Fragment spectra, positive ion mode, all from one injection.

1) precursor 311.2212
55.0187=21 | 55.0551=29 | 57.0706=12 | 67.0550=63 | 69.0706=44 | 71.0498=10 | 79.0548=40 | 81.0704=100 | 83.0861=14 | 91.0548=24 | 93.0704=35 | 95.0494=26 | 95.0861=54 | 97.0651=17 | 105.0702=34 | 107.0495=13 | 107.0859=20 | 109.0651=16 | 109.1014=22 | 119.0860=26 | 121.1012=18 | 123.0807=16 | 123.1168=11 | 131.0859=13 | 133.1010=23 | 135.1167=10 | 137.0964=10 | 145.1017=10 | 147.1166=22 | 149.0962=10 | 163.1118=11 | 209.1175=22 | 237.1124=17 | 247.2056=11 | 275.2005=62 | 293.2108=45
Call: Ion formula C18H31O4+; adduct and structure open. Collision energy 27.5.
Annotated peaks: 55.0187 C3H3O+; 55.0551 C4H7+; 57.0706 C4H9+; 67.0550 C5H7+; 69.0706 C5H9+; 71.0498 C4H7O+; 79.0548 C6H7+; 81.0704 C6H9+; 83.0861 C6H11+; 91.0548 C7H7+; 93.0704 C7H9+; 95.0494 C6H7O+; 95.0861 C7H11+; 97.0651 C6H9O+; 105.0702 C8H9+; 107.0495 C7H7O+; 107.0859 C8H11+; 109.0651 C7H9O+; 109.1014 C8H13+; 119.0860 C9H11+ loss of C9H20O4; 121.1012 C9H13+ loss of C9H18O4; 123.0807 C8H11O+ loss of C10H20O3; 123.1168 C9H15+ loss of C9H16O4; 131.0859 C10H11+ loss of C8H20O4; 133.1010 C10H13+ loss of C8H18O4; 135.1167 C10H15+ loss of C8H16O4; 137.0964 C9H13O+ loss of C9H18O3; 145.1017 C11H13+ loss of C7H18O4; 147.1166 C11H15+ loss of C7H16O4; 149.0962 C10H13O+ loss of C8H18O3; 163.1118 C11H15O+ loss of C7H16O3; 209.1175 C12H17O3+ loss of C6H14O; 247.2056 C17H27O+ loss of CH2O2 + H2O; 275.2005 C18H27O2+ loss of 2 H2O; 293.2108 C18H29O3+ loss of H2O

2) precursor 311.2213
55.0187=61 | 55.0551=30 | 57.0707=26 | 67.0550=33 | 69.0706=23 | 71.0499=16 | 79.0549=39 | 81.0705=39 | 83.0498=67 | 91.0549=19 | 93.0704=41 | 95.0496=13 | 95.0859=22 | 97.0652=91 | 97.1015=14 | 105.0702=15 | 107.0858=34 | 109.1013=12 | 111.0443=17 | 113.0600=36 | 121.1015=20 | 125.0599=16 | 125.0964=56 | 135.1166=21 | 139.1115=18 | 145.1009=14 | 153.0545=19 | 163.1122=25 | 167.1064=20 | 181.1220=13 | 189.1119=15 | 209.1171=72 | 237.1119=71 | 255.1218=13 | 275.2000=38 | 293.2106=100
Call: Ion formula C18H31O4+; adduct and structure open. Collision energy 27.5.
Annotated peaks: 55.0187 C3H3O+; 55.0551 C4H7+; 57.0707 C4H9+; 67.0550 C5H7+; 69.0706 C5H9+; 71.0499 C4H7O+; 79.0549 C6H7+; 81.0705 C6H9+; 83.0498 C5H7O+; 91.0549 C7H7+; 93.0704 C7H9+; 95.0496 C6H7O+; 95.0859 C7H11+; 97.0652 C6H9O+; 97.1015 C7H13+; 105.0702 C8H9+; 107.0858 C8H11+; 109.1013 C8H13+; 111.0443 C6H7O2+; 113.0600 C6H9O2+ loss of C12H22O2; 121.1015 C9H13+ loss of C9H18O4; 125.0599 C7H9O2+ loss of C11H22O2; 125.0964 C8H13O+ loss of C10H18O3; 135.1166 C10H15+ loss of C8H16O4; 139.1115 C9H15O+ loss of C9H16O3; 145.1009 C11H13+ loss of C7H18O4; 153.0545 C8H9O3+ loss of C10H22O; 163.1122 C11H15O+ loss of C7H16O3; 167.1064 C10H15O2+ loss of C8H16O2; 181.1220 C11H17O2+ loss of C7H14O2; 189.1119 C9H17O4+ loss of C9H14; 209.1171 C12H17O3+ loss of C6H14O; 275.2000 C18H27O2+ loss of 2 H2O; 293.2106 C18H29O3+ loss of H2O

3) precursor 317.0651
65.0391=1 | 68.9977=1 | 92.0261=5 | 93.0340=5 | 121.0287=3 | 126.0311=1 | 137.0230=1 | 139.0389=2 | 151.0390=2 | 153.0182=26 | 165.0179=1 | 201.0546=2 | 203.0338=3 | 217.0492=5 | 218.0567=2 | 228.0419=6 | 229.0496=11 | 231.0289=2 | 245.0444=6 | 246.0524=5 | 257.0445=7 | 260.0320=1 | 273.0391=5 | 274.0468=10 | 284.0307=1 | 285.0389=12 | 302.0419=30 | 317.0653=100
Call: Ion formula C16H13O7+; adduct and structure open. Likely class: Flavonoids. Collision energy 27.5.
Annotated peaks: 92.0261 C6H4O+•; 93.0340 C6H5O+; 121.0287 C7H5O2+ loss of C9H8O5; 139.0389 C7H7O3+ loss of C9H6O4; 151.0390 C8H7O3+ loss of C8H6O4; 153.0182 C7H5O4+ loss of C9H8O3; 165.0179 C8H5O4+ loss of C8H8O3; 201.0546 C12H9O3+ loss of C4H4O4; 203.0338 C11H7O4+ loss of C5H6O3; 217.0492 C12H9O4+ loss of C4H4O3; 228.0419 C13H8O4+•; 229.0496 C13H9O4+ loss of C3H4O3; 231.0289 C12H7O5+ loss of C4H6O2; 245.0444 C13H9O5+ loss of C3H4O2; 246.0524 C13H10O5+•; 257.0445 C14H9O5+ loss of C2H4O2; 273.0391 C14H9O6+ loss of C2H4O; 274.0468 C14H10O6+•; 285.0389 C15H9O6+ loss of CH4O; 302.0419 C15H10O7+•; 317.0653 C16H13O7+ (precursor)

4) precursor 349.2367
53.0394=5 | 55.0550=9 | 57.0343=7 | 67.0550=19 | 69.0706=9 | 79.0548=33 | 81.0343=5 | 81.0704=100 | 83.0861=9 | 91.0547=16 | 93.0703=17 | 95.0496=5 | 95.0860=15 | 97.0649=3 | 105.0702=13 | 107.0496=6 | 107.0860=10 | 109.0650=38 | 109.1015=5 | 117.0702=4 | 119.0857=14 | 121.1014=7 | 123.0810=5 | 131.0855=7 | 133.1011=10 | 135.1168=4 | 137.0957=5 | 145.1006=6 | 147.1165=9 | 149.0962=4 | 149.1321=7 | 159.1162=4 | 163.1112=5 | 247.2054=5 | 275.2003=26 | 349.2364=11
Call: Ion formula C21H33O4+; adduct and structure open. Collision energy 27.5.
Annotated peaks: 53.0394 C4H5+; 55.0550 C4H7+; 57.0343 C3H5O+; 67.0550 C5H7+; 69.0706 C5H9+; 79.0548 C6H7+; 81.0343 C5H5O+; 81.0704 C6H9+; 83.0861 C6H11+; 91.0547 C7H7+; 93.0703 C7H9+; 95.0496 C6H7O+; 95.0860 C7H11+; 105.0702 C8H9+; 107.0496 C7H7O+; 107.0860 C8H11+; 109.0650 C7H9O+; 109.1015 C8H13+; 117.0702 C9H9+; 119.0857 C9H11+; 121.1014 C9H13+; 123.0810 C8H11O+; 131.0855 C10H11+; 133.1011 C10H13+; 137.0957 C9H13O+; 145.1006 C11H13+; 147.1165 C11H15+; 149.0962 C10H13O+; 149.1321 C11H17+; 159.1162 C12H15+ loss of C9H18O4; 163.1112 C11H15O+ loss of C10H18O3; 247.2054 C17H27O+ loss of C4H6O3; 275.2003 C18H27O2+ loss of C3H6O2; 349.2364 C21H33O4+ (precursor)
Chance of each structure for C21H34O5 [M+H-H2O]+: CCC=CCC1C(=O)C=CC1CCCCCCCC(=O)OCC(O)CO (0.38); something else (0.62)

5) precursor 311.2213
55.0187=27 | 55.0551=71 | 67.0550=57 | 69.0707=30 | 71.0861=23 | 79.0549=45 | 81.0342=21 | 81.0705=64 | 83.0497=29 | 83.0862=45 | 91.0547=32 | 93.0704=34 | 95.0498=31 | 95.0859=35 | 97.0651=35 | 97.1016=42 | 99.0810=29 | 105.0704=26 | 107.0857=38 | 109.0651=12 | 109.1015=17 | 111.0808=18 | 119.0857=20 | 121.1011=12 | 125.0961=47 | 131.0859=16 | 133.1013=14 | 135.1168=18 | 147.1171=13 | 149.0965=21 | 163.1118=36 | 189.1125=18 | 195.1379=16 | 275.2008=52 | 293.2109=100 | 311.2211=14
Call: Ion formula C18H31O4+; adduct and structure open. Collision energy 27.5.
Annotated peaks: 55.0187 C3H3O+; 55.0551 C4H7+; 67.0550 C5H7+; 69.0707 C5H9+; 71.0861 C5H11+; 79.0549 C6H7+; 81.0342 C5H5O+; 81.0705 C6H9+; 83.0497 C5H7O+; 83.0862 C6H11+; 91.0547 C7H7+; 93.0704 C7H9+; 95.0498 C6H7O+; 95.0859 C7H11+; 97.0651 C6H9O+; 97.1016 C7H13+; 99.0810 C6H11O+; 105.0704 C8H9+; 107.0857 C8H11+; 109.0651 C7H9O+; 109.1015 C8H13+; 111.0808 C7H11O+; 119.0857 C9H11+ loss of C9H20O4; 121.1011 C9H13+ loss of C9H18O4; 125.0961 C8H13O+ loss of C10H18O3; 131.0859 C10H11+ loss of C8H20O4; 133.1013 C10H13+ loss of C8H18O4; 135.1168 C10H15+ loss of C8H16O4; 147.1171 C11H15+ loss of C7H16O4; 149.0965 C10H13O+ loss of C8H18O3; 163.1118 C11H15O+ loss of C7H16O3; 189.1125 C9H17O4+ loss of C9H14; 195.1379 C12H19O2+ loss of C6H12O2; 275.2008 C18H27O2+ loss of 2 H2O; 293.2109 C18H29O3+ loss of H2O; 311.2211 C18H31O4+ (precursor)

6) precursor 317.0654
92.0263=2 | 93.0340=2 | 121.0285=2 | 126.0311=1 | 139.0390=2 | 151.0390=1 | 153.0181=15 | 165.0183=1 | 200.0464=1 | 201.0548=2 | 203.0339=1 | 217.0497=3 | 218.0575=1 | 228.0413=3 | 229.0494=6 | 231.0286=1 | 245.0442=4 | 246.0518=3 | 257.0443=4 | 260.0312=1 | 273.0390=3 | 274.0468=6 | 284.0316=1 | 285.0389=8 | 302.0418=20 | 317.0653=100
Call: Ion formula C16H13O7+; adduct and structure open. Likely class: Flavonoids. Collision energy 27.5.
Annotated peaks: 92.0263 C6H4O+•; 93.0340 C6H5O+; 121.0285 C7H5O2+ loss of C9H8O5; 139.0390 C7H7O3+ loss of C9H6O4; 151.0390 C8H7O3+ loss of C8H6O4; 153.0181 C7H5O4+ loss of C9H8O3; 165.0183 C8H5O4+ loss of C8H8O3; 201.0548 C12H9O3+ loss of C4H4O4; 203.0339 C11H7O4+ loss of C5H6O3; 217.0497 C12H9O4+ loss of C4H4O3; 228.0413 C13H8O4+•; 229.0494 C13H9O4+ loss of C3H4O3; 231.0286 C12H7O5+ loss of C4H6O2; 245.0442 C13H9O5+ loss of C3H4O2; 246.0518 C13H10O5+•; 257.0443 C14H9O5+ loss of C2H4O2; 273.0390 C14H9O6+ loss of C2H4O; 274.0468 C14H10O6+•; 285.0389 C15H9O6+ loss of CH4O; 302.0418 C15H10O7+•; 317.0653 C16H13O7+ (precursor)

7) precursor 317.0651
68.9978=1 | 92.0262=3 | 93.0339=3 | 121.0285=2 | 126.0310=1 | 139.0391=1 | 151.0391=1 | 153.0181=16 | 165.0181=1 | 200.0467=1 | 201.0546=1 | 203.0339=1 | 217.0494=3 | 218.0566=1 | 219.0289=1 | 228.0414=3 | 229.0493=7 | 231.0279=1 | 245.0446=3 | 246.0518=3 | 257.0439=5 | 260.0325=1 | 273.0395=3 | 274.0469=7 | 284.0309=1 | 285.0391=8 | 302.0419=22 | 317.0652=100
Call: Ion formula C16H13O7+; adduct and structure open. Likely class: Flavonoids. Collision energy 27.5.
Annotated peaks: 92.0262 C6H4O+•; 93.0339 C6H5O+; 121.0285 C7H5O2+ loss of C9H8O5; 139.0391 C7H7O3+ loss of C9H6O4; 151.0391 C8H7O3+ loss of C8H6O4; 153.0181 C7H5O4+ loss of C9H8O3; 165.0181 C8H5O4+ loss of C8H8O3; 201.0546 C12H9O3+ loss of C4H4O4; 203.0339 C11H7O4+ loss of C5H6O3; 217.0494 C12H9O4+ loss of C4H4O3; 228.0414 C13H8O4+•; 229.0493 C13H9O4+ loss of C3H4O3; 245.0446 C13H9O5+ loss of C3H4O2; 246.0518 C13H10O5+•; 257.0439 C14H9O5+ loss of C2H4O2; 273.0395 C14H9O6+ loss of C2H4O; 274.0469 C14H10O6+•; 285.0391 C15H9O6+ loss of CH4O; 302.0419 C15H10O7+•; 317.0652 C16H13O7+ (precursor)

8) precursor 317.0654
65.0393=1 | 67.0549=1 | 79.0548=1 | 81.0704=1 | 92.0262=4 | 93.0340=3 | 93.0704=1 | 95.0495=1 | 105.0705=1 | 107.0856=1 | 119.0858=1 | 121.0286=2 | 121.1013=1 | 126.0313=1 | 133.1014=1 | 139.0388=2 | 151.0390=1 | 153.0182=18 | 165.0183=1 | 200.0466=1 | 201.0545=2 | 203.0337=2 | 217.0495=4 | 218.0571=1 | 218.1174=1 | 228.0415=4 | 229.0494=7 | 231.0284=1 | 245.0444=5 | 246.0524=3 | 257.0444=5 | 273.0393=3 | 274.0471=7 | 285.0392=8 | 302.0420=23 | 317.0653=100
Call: Ion formula C16H13O7+; adduct and structure open. Likely class: Flavonoids. Collision energy 27.5.
Annotated peaks: 92.0262 C6H4O+•; 93.0340 C6H5O+; 105.0705 C8H9+; 121.0286 C7H5O2+ loss of C9H8O5; 139.0388 C7H7O3+ loss of C9H6O4; 151.0390 C8H7O3+ loss of C8H6O4; 153.0182 C7H5O4+ loss of C9H8O3; 165.0183 C8H5O4+ loss of C8H8O3; 201.0545 C12H9O3+ loss of C4H4O4; 203.0337 C11H7O4+ loss of C5H6O3; 217.0495 C12H9O4+ loss of C4H4O3; 228.0415 C13H8O4+•; 229.0494 C13H9O4+ loss of C3H4O3; 231.0284 C12H7O5+ loss of C4H6O2; 245.0444 C13H9O5+ loss of C3H4O2; 246.0524 C13H10O5+•; 257.0444 C14H9O5+ loss of C2H4O2; 273.0393 C14H9O6+ loss of C2H4O; 274.0471 C14H10O6+•; 285.0392 C15H9O6+ loss of CH4O; 302.0420 C15H10O7+•; 317.0653 C16H13O7+ (precursor)

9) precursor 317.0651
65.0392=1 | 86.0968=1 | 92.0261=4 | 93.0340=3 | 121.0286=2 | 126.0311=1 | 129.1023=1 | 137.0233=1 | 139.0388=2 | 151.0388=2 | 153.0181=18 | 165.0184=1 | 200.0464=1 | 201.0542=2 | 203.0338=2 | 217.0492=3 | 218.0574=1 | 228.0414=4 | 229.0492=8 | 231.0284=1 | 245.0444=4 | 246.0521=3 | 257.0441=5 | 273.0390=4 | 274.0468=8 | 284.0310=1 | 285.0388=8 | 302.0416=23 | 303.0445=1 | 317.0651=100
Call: Ion formula C16H13O7+; adduct and structure open. Likely class: Flavonoids. Collision energy 27.5.
Annotated peaks: 92.0261 C6H4O+•; 93.0340 C6H5O+; 121.0286 C7H5O2+ loss of C9H8O5; 139.0388 C7H7O3+ loss of C9H6O4; 151.0388 C8H7O3+ loss of C8H6O4; 153.0181 C7H5O4+ loss of C9H8O3; 165.0184 C8H5O4+ loss of C8H8O3; 201.0542 C12H9O3+ loss of C4H4O4; 203.0338 C11H7O4+ loss of C5H6O3; 217.0492 C12H9O4+ loss of C4H4O3; 228.0414 C13H8O4+•; 229.0492 C13H9O4+ loss of C3H4O3; 231.0284 C12H7O5+ loss of C4H6O2; 245.0444 C13H9O5+ loss of C3H4O2; 246.0521 C13H10O5+•; 257.0441 C14H9O5+ loss of C2H4O2; 273.0390 C14H9O6+ loss of C2H4O; 274.0468 C14H10O6+•; 285.0388 C15H9O6+ loss of CH4O; 302.0416 C15H10O7+•; 317.0651 C16H13O7+ (precursor)

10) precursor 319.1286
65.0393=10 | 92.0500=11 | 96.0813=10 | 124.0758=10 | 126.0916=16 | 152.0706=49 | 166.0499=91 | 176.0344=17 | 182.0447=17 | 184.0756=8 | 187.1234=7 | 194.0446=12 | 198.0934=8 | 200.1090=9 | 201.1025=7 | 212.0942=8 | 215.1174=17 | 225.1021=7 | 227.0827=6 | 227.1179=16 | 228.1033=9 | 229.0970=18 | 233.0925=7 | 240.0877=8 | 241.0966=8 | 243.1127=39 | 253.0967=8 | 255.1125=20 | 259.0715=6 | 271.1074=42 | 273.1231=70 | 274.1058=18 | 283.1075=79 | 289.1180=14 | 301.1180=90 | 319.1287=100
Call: Ion C16H19N2O5+, likely [M+H]+ of C16H18N2O5; structure open. Collision energy 27.5.
Annotated peaks: 65.0393 C5H5+; 92.0500 C6H6N+; 96.0813 C6H10N+; 124.0758 C7H10NO+ loss of C9H9NO4; 126.0916 C7H12NO+ loss of C9H7NO4; 152.0706 C8H10NO2+ loss of C8H9NO3; 166.0499 C8H8NO3+ loss of C8H11NO2; 176.0344 C9H6NO3+ loss of C7H13NO2; 182.0447 C8H8NO4+ loss of C8H11NO; 184.0756 C12H10NO+ loss of C4H9NO4; 187.1234 C12H15N2+ loss of C4H4O5; 194.0446 C9H8NO4+ loss of C7H11NO; 201.1025 C12H13N2O+ loss of C4H6O4; 215.1174 C13H15N2O+ loss of C3H4O4; 225.1021 C14H13N2O+ loss of C2H6O4; 227.0827 C13H11N2O2+ loss of C3H8O3; 227.1179 C14H15N2O+ loss of C2H4O4; 229.0970 C13H13N2O2+ loss of C3H6O3; 233.0925 C12H13N2O3+ loss of C4H6O2; 240.0877 C11H14NO5+ loss of C5H5N; 241.0966 C14H13N2O2+ loss of C2H6O3; 243.1127 C14H15N2O2+ loss of C2H4O3; 253.0967 C15H13N2O2+ loss of CH6O3; 255.1125 C15H15N2O2+ loss of CH2O2 + H2O; 259.0715 C13H11N2O4+ loss of C3H8O; 271.1074 C15H15N2O3+ loss of CH4O2; 273.1231 C15H17N2O3+ loss of CH2O2; 283.1075 C16H15N2O3+ loss of 2 H2O; 289.1180 C15H17N2O4+ loss of CH2O; 301.1180 C16H17N2O4+ loss of H2O; 319.1287 C16H19N2O5+ (precursor)

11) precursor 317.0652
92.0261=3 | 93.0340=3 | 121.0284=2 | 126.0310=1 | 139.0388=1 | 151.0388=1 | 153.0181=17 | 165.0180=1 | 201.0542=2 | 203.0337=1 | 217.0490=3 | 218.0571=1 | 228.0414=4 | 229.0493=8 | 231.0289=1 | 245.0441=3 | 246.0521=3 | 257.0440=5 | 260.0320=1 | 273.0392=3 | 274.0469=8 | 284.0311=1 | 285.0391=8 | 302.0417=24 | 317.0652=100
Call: Ion formula C16H13O7+; adduct and structure open. Likely class: Flavonoids. Collision energy 27.5.
Annotated peaks: 92.0261 C6H4O+•; 93.0340 C6H5O+; 121.0284 C7H5O2+ loss of C9H8O5; 139.0388 C7H7O3+ loss of C9H6O4; 151.0388 C8H7O3+ loss of C8H6O4; 153.0181 C7H5O4+ loss of C9H8O3; 165.0180 C8H5O4+ loss of C8H8O3; 201.0542 C12H9O3+ loss of C4H4O4; 203.0337 C11H7O4+ loss of C5H6O3; 217.0490 C12H9O4+ loss of C4H4O3; 228.0414 C13H8O4+•; 229.0493 C13H9O4+ loss of C3H4O3; 231.0289 C12H7O5+ loss of C4H6O2; 245.0441 C13H9O5+ loss of C3H4O2; 246.0521 C13H10O5+•; 257.0440 C14H9O5+ loss of C2H4O2; 273.0392 C14H9O6+ loss of C2H4O; 274.0469 C14H10O6+•; 285.0391 C15H9O6+ loss of CH4O; 302.0417 C15H10O7+•; 317.0652 C16H13O7+ (precursor)

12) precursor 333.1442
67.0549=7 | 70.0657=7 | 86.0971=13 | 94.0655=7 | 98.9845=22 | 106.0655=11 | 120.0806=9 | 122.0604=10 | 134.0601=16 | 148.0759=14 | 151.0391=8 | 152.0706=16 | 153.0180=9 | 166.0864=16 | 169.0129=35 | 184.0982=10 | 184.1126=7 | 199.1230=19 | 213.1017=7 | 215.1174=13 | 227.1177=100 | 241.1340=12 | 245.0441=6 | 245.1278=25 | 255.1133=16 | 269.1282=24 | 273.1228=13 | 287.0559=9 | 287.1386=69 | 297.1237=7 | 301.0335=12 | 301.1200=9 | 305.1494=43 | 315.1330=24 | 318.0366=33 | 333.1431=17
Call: Ion C17H21N2O5+, likely [M+H]+ of C17H20N2O5; structure open. Collision energy 27.5.
Annotated peaks: 67.0549 C5H7+; 70.0657 C4H8N+; 86.0971 C5H12N+; 94.0655 C6H8N+; 106.0655 C7H8N+; 120.0806 C8H10N+; 122.0604 C7H8NO+; 134.0601 C8H8NO+ loss of C9H13NO4; 148.0759 C9H10NO+ loss of C8H11NO4; 151.0391 C8H7O3+ loss of C9H14N2O2; 152.0706 C8H10NO2+ loss of C9H11NO3; 153.0180 C7H5O4+ loss of C10H16N2O; 166.0864 C9H12NO2+ loss of C8H9NO3; 169.0129 C7H5O5+ loss of C10H16N2; 184.1126 C13H14N+ loss of C4H7NO5; 199.1230 C13H15N2+ loss of C4H6O5; 213.1017 C13H13N2O+ loss of C4H8O4; 215.1174 C13H15N2O+ loss of C4H6O4; 227.1177 C14H15N2O+ loss of C3H6O4; 241.1340 C15H17N2O+ loss of C2H4O4; 245.0441 C13H9O5+ loss of C4H12N2; 245.1278 C14H17N2O2+ loss of C3H4O3; 255.1133 C15H15N2O2+ loss of C2H6O3; 269.1282 C16H17N2O2+ loss of CH2O2 + H2O; 273.1228 C15H17N2O3+ loss of C2H4O2; 287.1386 C16H19N2O3+ loss of CH2O2; 297.1237 C17H17N2O3+ loss of 2 H2O; 305.1494 C16H21N2O4+ loss of CO; 333.1431 C17H21N2O5+ (precursor)

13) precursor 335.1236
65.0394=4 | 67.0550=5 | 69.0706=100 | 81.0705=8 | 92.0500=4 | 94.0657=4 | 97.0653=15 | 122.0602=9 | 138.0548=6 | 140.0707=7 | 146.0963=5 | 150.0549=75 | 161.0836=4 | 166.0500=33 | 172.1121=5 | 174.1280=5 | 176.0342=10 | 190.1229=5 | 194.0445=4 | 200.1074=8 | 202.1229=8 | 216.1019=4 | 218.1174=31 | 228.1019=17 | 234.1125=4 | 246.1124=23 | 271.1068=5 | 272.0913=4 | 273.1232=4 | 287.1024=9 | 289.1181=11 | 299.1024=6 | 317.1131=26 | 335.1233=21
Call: Ion formula C16H19N2O6+; adduct and structure open. Collision energy 27.5.
Annotated peaks: 65.0394 C5H5+; 67.0550 C5H7+; 69.0706 C5H9+; 81.0705 C6H9+; 94.0657 C6H8N+; 97.0653 C6H9O+; 122.0602 C7H8NO+; 138.0548 C7H8NO2+ loss of C9H11NO4; 140.0707 C7H10NO2+ loss of C9H9NO4; 146.0963 C10H12N+ loss of C6H7NO6; 150.0549 C8H8NO2+ loss of C8H11NO4; 166.0500 C8H8NO3+ loss of C8H11NO3; 172.1121 C12H14N+ loss of C4H5NO6; 174.1280 C12H16N+ loss of C4H3NO6; 176.0342 C9H6NO3+ loss of C7H13NO3; 190.1229 C12H16NO+ loss of C4H3NO5; 200.1074 C13H14NO+ loss of C3H5NO5; 202.1229 C13H16NO+ loss of C3H3NO5; 218.1174 C13H16NO2+ loss of C3H3NO4; 228.1019 C14H14NO2+ loss of C2H5NO4; 234.1125 C13H16NO3+ loss of C3H3NO3; 246.1124 C14H16NO3+ loss of C2H3NO3; 273.1232 C15H17N2O3+ loss of CH2O3; 287.1024 C15H15N2O4+ loss of CH4O2; 289.1181 C15H17N2O4+ loss of CH2O2; 299.1024 C16H15N2O4+ loss of 2 H2O; 317.1131 C16H17N2O5+ loss of H2O; 335.1233 C16H19N2O6+ (precursor)

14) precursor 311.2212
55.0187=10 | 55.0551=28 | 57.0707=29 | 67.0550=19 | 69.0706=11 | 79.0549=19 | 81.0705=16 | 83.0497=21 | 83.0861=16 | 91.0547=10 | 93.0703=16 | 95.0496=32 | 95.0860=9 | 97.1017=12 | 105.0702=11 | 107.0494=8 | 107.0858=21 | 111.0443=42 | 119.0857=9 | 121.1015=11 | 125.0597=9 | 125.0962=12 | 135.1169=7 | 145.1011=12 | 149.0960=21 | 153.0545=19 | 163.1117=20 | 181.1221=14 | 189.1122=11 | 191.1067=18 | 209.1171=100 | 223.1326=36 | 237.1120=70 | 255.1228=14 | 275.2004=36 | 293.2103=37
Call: Ion formula C18H31O4+; adduct and structure open. Collision energy 27.5.
Annotated peaks: 55.0187 C3H3O+; 55.0551 C4H7+; 57.0707 C4H9+; 67.0550 C5H7+; 69.0706 C5H9+; 79.0549 C6H7+; 81.0705 C6H9+; 83.0497 C5H7O+; 83.0861 C6H11+; 91.0547 C7H7+; 93.0703 C7H9+; 95.0496 C6H7O+; 95.0860 C7H11+; 97.1017 C7H13+; 105.0702 C8H9+; 107.0494 C7H7O+; 107.0858 C8H11+; 111.0443 C6H7O2+; 119.0857 C9H11+ loss of C9H20O4; 121.1015 C9H13+ loss of C9H18O4; 125.0597 C7H9O2+ loss of C11H22O2; 125.0962 C8H13O+ loss of C10H18O3; 135.1169 C10H15+ loss of C8H16O4; 145.1011 C11H13+ loss of C7H18O4; 149.0960 C10H13O+ loss of C8H18O3; 153.0545 C8H9O3+ loss of C10H22O; 163.1117 C11H15O+ loss of C7H16O3; 181.1221 C11H17O2+ loss of C7H14O2; 189.1122 C9H17O4+ loss of C9H14; 209.1171 C12H17O3+ loss of C6H14O; 223.1326 C13H19O3+ loss of C5H12O; 275.2004 C18H27O2+ loss of 2 H2O

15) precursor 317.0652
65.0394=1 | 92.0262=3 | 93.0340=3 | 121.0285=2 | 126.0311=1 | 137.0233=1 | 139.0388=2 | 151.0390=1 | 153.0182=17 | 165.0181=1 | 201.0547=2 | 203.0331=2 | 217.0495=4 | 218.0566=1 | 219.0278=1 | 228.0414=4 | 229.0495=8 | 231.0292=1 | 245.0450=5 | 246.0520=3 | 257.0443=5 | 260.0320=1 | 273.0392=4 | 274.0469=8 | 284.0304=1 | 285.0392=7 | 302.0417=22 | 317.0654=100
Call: Ion formula C16H13O7+; adduct and structure open. Likely class: Flavonoids. Collision energy 27.5.
Annotated peaks: 92.0262 C6H4O+•; 93.0340 C6H5O+; 121.0285 C7H5O2+ loss of C9H8O5; 139.0388 C7H7O3+ loss of C9H6O4; 151.0390 C8H7O3+ loss of C8H6O4; 153.0182 C7H5O4+ loss of C9H8O3; 165.0181 C8H5O4+ loss of C8H8O3; 201.0547 C12H9O3+ loss of C4H4O4; 217.0495 C12H9O4+ loss of C4H4O3; 228.0414 C13H8O4+•; 229.0495 C13H9O4+ loss of C3H4O3; 245.0450 C13H9O5+ loss of C3H4O2; 246.0520 C13H10O5+•; 257.0443 C14H9O5+ loss of C2H4O2; 273.0392 C14H9O6+ loss of C2H4O; 274.0469 C14H10O6+•; 285.0392 C15H9O6+ loss of CH4O; 302.0417 C15H10O7+•; 317.0654 C16H13O7+ (precursor)

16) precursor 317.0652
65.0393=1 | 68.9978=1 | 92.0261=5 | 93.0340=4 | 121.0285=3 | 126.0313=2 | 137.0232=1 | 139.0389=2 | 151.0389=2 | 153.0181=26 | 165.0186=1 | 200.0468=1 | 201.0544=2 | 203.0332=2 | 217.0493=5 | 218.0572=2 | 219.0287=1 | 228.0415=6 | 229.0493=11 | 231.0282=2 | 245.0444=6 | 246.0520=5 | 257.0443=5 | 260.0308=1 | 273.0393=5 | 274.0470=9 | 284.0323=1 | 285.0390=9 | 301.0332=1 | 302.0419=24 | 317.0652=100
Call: Ion formula C16H13O7+; adduct and structure open. Likely class: Flavonoids. Collision energy 27.5.
Annotated peaks: 92.0261 C6H4O+•; 93.0340 C6H5O+; 121.0285 C7H5O2+ loss of C9H8O5; 137.0232 C7H5O3+ loss of C9H8O4; 139.0389 C7H7O3+ loss of C9H6O4; 151.0389 C8H7O3+ loss of C8H6O4; 153.0181 C7H5O4+ loss of C9H8O3; 165.0186 C8H5O4+ loss of C8H8O3; 201.0544 C12H9O3+ loss of C4H4O4; 203.0332 C11H7O4+ loss of C5H6O3; 217.0493 C12H9O4+ loss of C4H4O3; 228.0415 C13H8O4+•; 229.0493 C13H9O4+ loss of C3H4O3; 231.0282 C12H7O5+ loss of C4H6O2; 245.0444 C13H9O5+ loss of C3H4O2; 246.0520 C13H10O5+•; 257.0443 C14H9O5+ loss of C2H4O2; 273.0393 C14H9O6+ loss of C2H4O; 274.0470 C14H10O6+•; 285.0390 C15H9O6+ loss of CH4O; 302.0419 C15H10O7+•; 317.0652 C16H13O7+ (precursor)

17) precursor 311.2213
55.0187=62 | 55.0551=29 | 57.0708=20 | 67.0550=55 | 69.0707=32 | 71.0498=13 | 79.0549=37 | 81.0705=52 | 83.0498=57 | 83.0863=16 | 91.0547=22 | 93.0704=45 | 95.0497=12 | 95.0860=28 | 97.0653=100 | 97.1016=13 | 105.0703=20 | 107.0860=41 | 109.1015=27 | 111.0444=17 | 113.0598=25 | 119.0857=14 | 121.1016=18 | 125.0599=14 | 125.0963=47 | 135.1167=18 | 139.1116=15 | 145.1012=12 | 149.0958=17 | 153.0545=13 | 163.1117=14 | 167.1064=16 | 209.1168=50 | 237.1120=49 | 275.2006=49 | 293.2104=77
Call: Ion formula C18H31O4+; adduct and structure open. Collision energy 27.5.
Annotated peaks: 55.0187 C3H3O+; 55.0551 C4H7+; 57.0708 C4H9+; 67.0550 C5H7+; 69.0707 C5H9+; 71.0498 C4H7O+; 79.0549 C6H7+; 81.0705 C6H9+; 83.0498 C5H7O+; 83.0863 C6H11+; 91.0547 C7H7+; 93.0704 C7H9+; 95.0497 C6H7O+; 95.0860 C7H11+; 97.0653 C6H9O+; 97.1016 C7H13+; 105.0703 C8H9+; 107.0860 C8H11+; 109.1015 C8H13+; 111.0444 C6H7O2+; 113.0598 C6H9O2+ loss of C12H22O2; 119.0857 C9H11+ loss of C9H20O4; 121.1016 C9H13+ loss of C9H18O4; 125.0599 C7H9O2+ loss of C11H22O2; 125.0963 C8H13O+ loss of C10H18O3; 135.1167 C10H15+ loss of C8H16O4; 139.1116 C9H15O+ loss of C9H16O3; 145.1012 C11H13+ loss of C7H18O4; 149.0958 C10H13O+ loss of C8H18O3; 153.0545 C8H9O3+ loss of C10H22O; 163.1117 C11H15O+ loss of C7H16O3; 167.1064 C10H15O2+ loss of C8H16O2; 209.1168 C12H17O3+ loss of C6H14O; 275.2006 C18H27O2+ loss of 2 H2O

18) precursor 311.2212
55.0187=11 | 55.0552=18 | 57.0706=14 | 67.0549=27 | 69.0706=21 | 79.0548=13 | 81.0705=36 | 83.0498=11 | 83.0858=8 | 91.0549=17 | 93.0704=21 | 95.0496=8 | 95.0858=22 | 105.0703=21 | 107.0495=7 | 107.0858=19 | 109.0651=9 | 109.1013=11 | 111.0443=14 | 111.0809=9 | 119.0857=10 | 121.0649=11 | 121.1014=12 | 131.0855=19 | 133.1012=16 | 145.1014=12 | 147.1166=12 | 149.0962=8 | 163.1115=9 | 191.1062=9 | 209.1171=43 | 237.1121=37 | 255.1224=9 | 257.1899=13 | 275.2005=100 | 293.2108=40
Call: Ion formula C18H31O4+; adduct and structure open. Collision energy 27.5.
Annotated peaks: 55.0187 C3H3O+; 55.0552 C4H7+; 57.0706 C4H9+; 67.0549 C5H7+; 69.0706 C5H9+; 79.0548 C6H7+; 81.0705 C6H9+; 83.0498 C5H7O+; 83.0858 C6H11+; 91.0549 C7H7+; 93.0704 C7H9+; 95.0496 C6H7O+; 95.0858 C7H11+; 105.0703 C8H9+; 107.0495 C7H7O+; 107.0858 C8H11+; 109.0651 C7H9O+; 109.1013 C8H13+; 111.0443 C6H7O2+; 111.0809 C7H11O+; 119.0857 C9H11+ loss of C9H20O4; 121.0649 C8H9O+ loss of C10H22O3; 121.1014 C9H13+ loss of C9H18O4; 131.0855 C10H11+ loss of C8H20O4; 133.1012 C10H13+ loss of C8H18O4; 145.1014 C11H13+ loss of C7H18O4; 147.1166 C11H15+ loss of C7H16O4; 149.0962 C10H13O+ loss of C8H18O3; 163.1115 C11H15O+ loss of C7H16O3; 209.1171 C12H17O3+ loss of C6H14O; 257.1899 C18H25O+ loss of 3 H2O; 275.2005 C18H27O2+ loss of 2 H2O; 293.2108 C18H29O3+ loss of H2O

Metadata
Study organism: Opuntia dillenii
Instrument: Q Exactive
Study: Reference metabolome of Opuntia dillenii, several tissues, redundant spectra removed
